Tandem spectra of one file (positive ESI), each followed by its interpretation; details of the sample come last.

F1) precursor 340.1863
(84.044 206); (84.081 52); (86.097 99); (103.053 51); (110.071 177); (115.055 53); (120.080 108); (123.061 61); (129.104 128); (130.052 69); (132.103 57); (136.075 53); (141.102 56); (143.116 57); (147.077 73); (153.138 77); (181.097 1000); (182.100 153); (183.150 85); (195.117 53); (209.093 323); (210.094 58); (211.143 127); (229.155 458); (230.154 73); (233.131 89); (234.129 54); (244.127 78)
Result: Ion formula C16H26N3O5+; adduct and structure open. It comes off at 177 s.
Structure candidates, most likely first: Glu-Pro-Ile, CCC(C)C(NC(=O)C1CCCN1C(=O)C(N)CCC(=O)O)C(=O)O as [M+H-H2O]+ 0.05 | CCC(C)C(NC(=O)C1CCCN1C(=O)C1CCC(=O)N1)C(=O)O as [M+H]+ (in silico) 0.04 | Glu-Pro-Leu, CC(C)CC(NC(=O)C1CCCN1C(=O)C(N)CCC(=O)O)C(=O)O as [M+H-H2O]+ 0.03 | CCC(C)C(NC(=O)C1CCC(=O)N1)C(=O)N1CCCC1C(=O)O as [M+H]+ 0.03 | other 0.85
Annotated peaks: m/z 84.044 C4H6NO+ | m/z 84.081 C5H10N+ | m/z 86.097 C5H12N+ | m/z 103.053 C8H7+ | m/z 110.071 C5H8N3+ | m/z 115.055 C9H7+ | m/z 120.080 C8H10N+ | m/z 129.104 C6H13N2O+ | m/z 132.103 C6H14NO2+ | m/z 136.075 C8H10NO+ | m/z 141.102 C7H13N2O+ (C9H13NO4 lost) | m/z 143.116 C7H15N2O+ (C9H11NO4 lost) | m/z 147.077 C5H11N2O3+ (C11H15NO2 lost) | m/z 153.138 C9H17N2+ (C7H9NO5 lost) | m/z 181.097 C9H13N2O2+ (C7H13NO3 lost) | m/z 183.150 C10H19N2O+ (C6H7NO4 lost) | m/z 195.117 C15H15+ (CH11N3O5 lost) | m/z 209.093 C10H13N2O3+ (C6H13NO2 lost) | m/z 211.143 C11H19N2O2+ (C5H7NO3 lost) | m/z 229.155 C11H21N2O3+ (C5H5NO2 lost) | m/z 230.154 C15H20NO+ (CH6N2O4 lost) | m/z 233.131 C13H17N2O2+ (C3H9NO3 lost) | m/z 244.127 C10H18N3O4+ (C6H8O lost)

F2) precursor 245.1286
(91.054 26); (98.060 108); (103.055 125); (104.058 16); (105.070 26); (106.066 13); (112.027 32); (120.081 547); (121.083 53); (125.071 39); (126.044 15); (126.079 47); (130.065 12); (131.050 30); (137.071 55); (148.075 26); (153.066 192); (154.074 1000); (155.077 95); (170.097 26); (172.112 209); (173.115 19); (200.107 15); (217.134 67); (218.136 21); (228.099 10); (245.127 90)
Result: Ion formula C14H17N2O2+; adduct and structure open. Likely class: Carboxylic acids and derivatives. May be an in-source fragment. It comes off at 189 s.
Annotated peaks: m/z 98.060 C5H8NO+ (C9H9NO lost) | m/z 103.055 C8H7+ (C6H10N2O2 lost) | m/z 120.081 C8H10N+ (C6H7NO2 lost) | m/z 137.071 C7H9N2O+ (C7H8O lost) | m/z 153.066 C7H9N2O2+ (C7H8 lost) | m/z 172.112 C12H14N+ (C2H3NO2 lost) | m/z 217.134 C13H17N2O+ (CO lost) | m/z 245.127 C14H17N2O2+ precursor

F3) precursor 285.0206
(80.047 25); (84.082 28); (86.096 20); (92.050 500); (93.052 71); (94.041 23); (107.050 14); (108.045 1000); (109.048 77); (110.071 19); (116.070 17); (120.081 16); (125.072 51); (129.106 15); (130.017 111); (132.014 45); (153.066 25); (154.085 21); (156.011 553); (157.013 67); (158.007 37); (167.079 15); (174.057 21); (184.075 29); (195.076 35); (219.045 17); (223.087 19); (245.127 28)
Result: Formula C10H9ClN4O2S, ion [M+H]+. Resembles Sulfachloropyridazine (Nc1ccc(S(=O)(=O)Nc2ccc(Cl)nn2)cc1) but not peak for peak; possibly an isomer. Belongs to Benzene and substituted derivatives. It comes off at 189 s.
Annotated peaks: m/z 92.050 C6H6N+ (C4H4ClN3O2S lost) | m/z 108.045 C6H6NO+ (C4H4ClN3OS lost) | m/z 130.017 C4H5ClN3+ (C6H5NO2S lost) | m/z 156.011 C6H6NO2S+ (C4H4ClN3 lost)

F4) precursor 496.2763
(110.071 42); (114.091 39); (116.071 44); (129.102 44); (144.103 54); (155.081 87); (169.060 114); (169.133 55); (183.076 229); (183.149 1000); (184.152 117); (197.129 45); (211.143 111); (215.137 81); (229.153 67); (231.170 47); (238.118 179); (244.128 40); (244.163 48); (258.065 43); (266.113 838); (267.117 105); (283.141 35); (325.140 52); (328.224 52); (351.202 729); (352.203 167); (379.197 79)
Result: Ion C23H38N5O7+, likely [M+H]+ of C23H37N5O7; structure open. Likely class: Polypeptides. It comes off at 198 s.
Structure candidates for C23H37N5O7 [M+H]+, most likely first: CCC(C)C(NC(=O)C1CCCN1C(=O)CNC(=O)C1CCC(=O)N1)C(=O)NC(C(=O)O)C(C)C (in silico) 0.15 | CC(C)CC(NC(=O)C1CCCN1C(=O)CNC(=O)C1CCC(=O)N1)C(=O)NC(C(=O)O)C(C)C (in silico) 0.04 | other 0.81
Annotated peaks: m/z 110.071 C5H8N3+ | m/z 116.071 C5H10NO2+ | m/z 129.102 C6H13N2O+ | m/z 144.103 C7H14NO2+ | m/z 155.081 C7H11N2O2+ | m/z 169.133 C9H17N2O+ | m/z 183.076 C8H11N2O3+ | m/z 183.149 C10H19N2O+ | m/z 197.129 C10H17N2O2+ | m/z 211.143 C11H19N2O2+ | m/z 229.153 C11H21N2O3+ | m/z 231.170 C11H23N2O3+ | m/z 238.118 C11H16N3O3+ | m/z 244.163 C11H22N3O3+ | m/z 266.113 C12H16N3O4+ | m/z 325.140 C15H21N2O6+ (C8H17N3O lost) | m/z 351.202 C17H27N4O4+ (C6H11NO3 lost) | m/z 379.197 C18H27N4O5+ (C5H11NO2 lost)

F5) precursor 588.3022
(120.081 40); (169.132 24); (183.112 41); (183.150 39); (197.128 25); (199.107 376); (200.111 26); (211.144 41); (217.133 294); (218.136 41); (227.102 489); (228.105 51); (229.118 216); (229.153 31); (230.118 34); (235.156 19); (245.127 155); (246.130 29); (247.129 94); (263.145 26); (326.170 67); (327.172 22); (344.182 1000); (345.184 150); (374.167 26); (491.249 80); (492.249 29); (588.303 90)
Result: Ion C29H42N5O8+, likely [M+H]+ of C29H41N5O8; structure open. Likely class: Polypeptides. It comes off at 208 s.
Structure candidates for C29H41N5O8 [M+H]+, most likely first: CC(C)C(NC(=O)C(CCC(=O)O)NC(=O)C1CCCN1C(=O)C(Cc1ccccc1)NC(=O)C1CCCN1)C(=O)O (in silico) 0.18 | CC(C)C(NC(=O)C(CCC(=O)O)NC(=O)C1CCCN1C(=O)C1CCCN1C(=O)C(N)Cc1ccccc1)C(=O)O (in silico) 0.03 | other 0.79
Annotated peaks: m/z 183.112 C9H15N2O2+ | m/z 199.107 C9H15N2O3+ | m/z 211.144 C11H19N2O2+ | m/z 217.133 C13H17N2O+ | m/z 227.102 C10H15N2O4+ | m/z 229.118 C10H17N2O4+ | m/z 247.129 C10H19N2O5+ | m/z 491.249 C24H35N4O7+ (C5H7NO lost) | m/z 588.303 C29H42N5O8+ precursor

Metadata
Source given for the study: environmental samples
Acquired on: maXis
Study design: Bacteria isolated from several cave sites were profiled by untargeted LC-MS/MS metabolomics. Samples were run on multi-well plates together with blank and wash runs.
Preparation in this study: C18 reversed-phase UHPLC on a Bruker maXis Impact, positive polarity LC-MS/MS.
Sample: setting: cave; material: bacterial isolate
Dataset: Cave Bacteria Metabolic Profiling
